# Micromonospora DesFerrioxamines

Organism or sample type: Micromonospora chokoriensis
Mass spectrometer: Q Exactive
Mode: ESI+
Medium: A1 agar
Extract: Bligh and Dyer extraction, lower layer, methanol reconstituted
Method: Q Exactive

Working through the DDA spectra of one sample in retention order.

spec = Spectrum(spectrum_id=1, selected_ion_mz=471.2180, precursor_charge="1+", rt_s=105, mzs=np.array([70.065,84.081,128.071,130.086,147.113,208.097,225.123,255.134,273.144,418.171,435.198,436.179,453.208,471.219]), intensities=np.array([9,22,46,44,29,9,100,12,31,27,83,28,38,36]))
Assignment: The ion is C18H35N2O12+.
Assigned peaks: 70.065: C4H8N+; 84.081: C5H10N+; 128.071: C6H10NO2+; 130.086: C6H12NO2+; 147.113: C6H15N2O2+; 208.097: C11H14NO3+; 225.123: C11H17N2O3+; 255.134: C12H19N2O4+; 273.144: C12H21N2O5+; 418.171: C18H28NO10+; 435.198: C18H31N2O10+; 453.208: C18H33N2O11+; 471.219: precursor

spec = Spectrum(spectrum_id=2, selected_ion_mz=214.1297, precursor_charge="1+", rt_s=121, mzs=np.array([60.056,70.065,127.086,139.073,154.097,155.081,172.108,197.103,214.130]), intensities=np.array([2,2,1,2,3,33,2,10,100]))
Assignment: Likely formula C8H15N5O2 ([M+H]+, ion C8H16N5O2+). Likely class: Carboxylic acids and derivatives.
Assigned peaks: 70.065: C4H8N+; 154.097: C7H12N3O+; 155.081: C7H11N2O2+; 172.108: C7H14N3O2+; 197.103: C8H13N4O2+; 214.130: precursor
Candidates for C8H15N5O2 [M+H]+, with the chance of each: 2-[3-[(2S)-3,6-dioxopiperazin-2-yl]propyl]guanidine, NC(N)=NCCCC1NC(=O)CNC1=O, p=0.43; CC1(C)C(=O)NC(=O)N1CCN=C(N)N, p=0.03; CN1C(=O)CNC(=O)C1CCN=C(N)N (in silico), p=0.03; something else, p=0.51

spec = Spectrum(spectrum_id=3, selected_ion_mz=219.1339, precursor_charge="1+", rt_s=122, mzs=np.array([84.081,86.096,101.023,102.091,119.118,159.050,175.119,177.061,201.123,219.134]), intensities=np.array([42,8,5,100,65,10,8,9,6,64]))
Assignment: The ion is C9H19N2O4+. Likely class: Fatty Acyls.
Assigned peaks: 84.081: C5H10N+; 86.096: C5H12N+; 101.023: C4H5O3+; 102.091: C5H12NO+; 119.118: C5H15N2O+; 201.123: C9H17N2O3+; 219.134: precursor

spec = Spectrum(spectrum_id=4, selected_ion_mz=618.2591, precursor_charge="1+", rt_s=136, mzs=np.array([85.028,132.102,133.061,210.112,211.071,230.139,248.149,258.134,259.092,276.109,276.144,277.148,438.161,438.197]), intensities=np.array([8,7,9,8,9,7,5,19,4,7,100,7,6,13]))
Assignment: Likely formula C24H43NO17 ([M+H]+, ion C24H44NO17+).
Assigned peaks: 85.028: C4H5O2+; 132.102: C6H14NO2+; 210.112: C11H16NO3+; 230.139: C11H20NO4+; 248.149: C11H22NO5+; 258.134: C12H20NO5+; 276.144: C12H22NO6+; 438.161: C17H28NO12+; 438.197: C18H32NO11+

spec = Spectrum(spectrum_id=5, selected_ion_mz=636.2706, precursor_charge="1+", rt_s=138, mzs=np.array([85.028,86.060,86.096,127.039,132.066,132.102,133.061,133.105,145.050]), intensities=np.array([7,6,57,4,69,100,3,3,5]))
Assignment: The ion is C24H46NO18+. Another ion of the same compound would help confirm this.
Assigned peaks: 85.028: C4H5O2+; 86.060: C4H8NO+; 86.096: C5H12N+; 132.066: C5H10NO3+; 132.102: C6H14NO2+; 145.050: C6H9O4+

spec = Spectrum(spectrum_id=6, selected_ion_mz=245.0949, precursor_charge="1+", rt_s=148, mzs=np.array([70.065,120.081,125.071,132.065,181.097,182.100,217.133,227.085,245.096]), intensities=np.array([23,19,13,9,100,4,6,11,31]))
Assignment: Likely formula C10H16N2O3S ([M+H]+, ion C10H17N2O3S+). Likely class: Carboxylic acids and derivatives.
Assigned peaks: 70.065: C4H8N+; 120.081: C8H10N+; 125.071: C6H9N2O+; 132.065: C5H10NO3+; 181.097: C9H13N2O2+; 227.085: C10H15N2O2S+; 245.096: precursor
Candidates for C10H16N2O3S [M+H]+, with the chance of each: Cyclo(L-Pro-OMet), C[S+]([O-])CCC1NC(=O)C2CCCN2C1=O, p=0.33; something else, p=0.67

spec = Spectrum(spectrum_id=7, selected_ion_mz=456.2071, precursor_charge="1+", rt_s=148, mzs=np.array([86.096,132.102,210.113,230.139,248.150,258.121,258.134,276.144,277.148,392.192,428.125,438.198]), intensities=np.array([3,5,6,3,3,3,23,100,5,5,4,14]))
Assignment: The ion is C18H34NO12+.
Assigned peaks: 132.102: C6H14NO2+; 210.113: C11H16NO3+; 258.134: C12H20NO5+; 276.144: C12H22NO6+; 392.192: C17H30NO9+; 438.198: C18H32NO11+

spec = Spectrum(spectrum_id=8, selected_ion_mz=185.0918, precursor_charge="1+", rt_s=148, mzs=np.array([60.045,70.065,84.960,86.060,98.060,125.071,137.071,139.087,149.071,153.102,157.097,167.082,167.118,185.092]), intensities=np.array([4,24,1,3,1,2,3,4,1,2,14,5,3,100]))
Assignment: Likely formula C8H12N2O3 ([M+H]+, ion C8H13N2O3+).
Assigned peaks: 60.045: C2H6NO+; 70.065: C4H8N+; 86.060: C4H8NO+; 125.071: C6H9N2O+; 137.071: C7H9N2O+; 139.087: C7H11N2O+; 157.097: C7H13N2O2+; 167.082: C8H11N2O2+; 185.092: precursor
Candidates for C8H12N2O3 [M+H]+, with the chance of each: O=C1NC(CO)C(=O)N2CCCC12, p=0.17; something else, p=0.83

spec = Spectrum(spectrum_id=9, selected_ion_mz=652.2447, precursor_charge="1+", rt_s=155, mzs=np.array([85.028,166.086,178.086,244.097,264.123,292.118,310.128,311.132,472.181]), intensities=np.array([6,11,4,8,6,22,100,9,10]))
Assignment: Likely formula C27H41NO17 ([M+H]+, ion C27H42NO17+).
Assigned peaks: 85.028: C4H5O2+; 166.086: C9H12NO2+; 178.086: C10H12NO2+; 244.097: C14H14NO3+; 264.123: C14H18NO4+; 292.118: C15H18NO5+; 310.128: C15H20NO6+; 472.181: C21H30NO11+

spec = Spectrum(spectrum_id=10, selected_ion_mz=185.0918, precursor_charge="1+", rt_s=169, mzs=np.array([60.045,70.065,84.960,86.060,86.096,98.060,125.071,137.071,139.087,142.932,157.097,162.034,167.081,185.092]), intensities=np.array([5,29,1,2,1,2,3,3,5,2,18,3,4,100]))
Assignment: The ion is C8H13N2O3+. Likely class: Carboxylic acids and derivatives.
Assigned peaks: 60.045: C2H6NO+; 70.065: C4H8N+; 86.060: C4H8NO+; 98.060: C5H8NO+; 125.071: C6H9N2O+; 137.071: C7H9N2O+; 139.087: C7H11N2O+; 157.097: C7H13N2O2+; 167.081: C8H11N2O2+; 185.092: precursor
Candidates for C8H12N2O3 [M+H]+, with the chance of each: O=C1NC(CO)C(=O)N2CCCC12, p=0.47; something else, p=0.53

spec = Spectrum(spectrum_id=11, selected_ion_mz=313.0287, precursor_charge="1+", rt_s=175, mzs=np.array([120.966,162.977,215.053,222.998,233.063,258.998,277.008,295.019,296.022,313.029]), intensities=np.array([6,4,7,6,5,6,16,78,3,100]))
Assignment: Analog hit: Glucose 6-phosphate | O=CC(O)C(O)C(O)C(O)COP(=O)(O)O | [M+Na]+ | delta +30.0106 | +CH2O. Ion C7H15NaO10P+, neutral C7H15O10P. The scaffold is a hypothesis.
Assigned peaks: 162.977: C2H5NaO5P+; 215.053: C7H12NaO6+; 222.998: C4H9NaO7P+; 233.063: C7H14NaO7+; 295.019: C7H13NaO9P+; 313.029: precursor

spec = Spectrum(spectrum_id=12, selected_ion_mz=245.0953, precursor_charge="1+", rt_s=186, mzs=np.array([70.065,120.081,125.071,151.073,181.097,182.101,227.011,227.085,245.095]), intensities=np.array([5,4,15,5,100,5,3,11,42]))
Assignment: Likely formula C10H16N2O3S ([M+H]+, ion C10H17N2O3S+). Likely class: Carboxylic acids and derivatives.
Assigned peaks: 70.065: C4H8N+; 125.071: C6H9N2O+; 181.097: C9H13N2O2+; 227.085: C10H15N2O2S+; 245.095: precursor
Candidates for C10H16N2O3S [M+H]+, with the chance of each: Cyclo(L-Pro-OMet), C[S+]([O-])CCC1NC(=O)C2CCCN2C1=O, p=0.36; something else, p=0.64
